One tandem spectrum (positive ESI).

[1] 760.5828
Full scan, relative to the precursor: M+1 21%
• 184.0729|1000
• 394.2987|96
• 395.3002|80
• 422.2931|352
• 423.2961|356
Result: Lipid: PC 34:1 (C42H82NO8P, [M+H]+). It comes off at 368 s. CE 25.
Assigned peaks: 184.0729 = C5H15NO4P+

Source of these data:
Organism or sample type: Homo sapiens
Mass spectrometer: ABI Sciex 6600 TripleTOF
This injection: material: Cultured cells; genotype: wild type; strain: PLC/PRF/5 (PLC) hepatocellular carcinoma cell line; chromatography: HILIC; ACQUITY UPLC BEH Amide (100 x 2.1mm,1.7um)
Study: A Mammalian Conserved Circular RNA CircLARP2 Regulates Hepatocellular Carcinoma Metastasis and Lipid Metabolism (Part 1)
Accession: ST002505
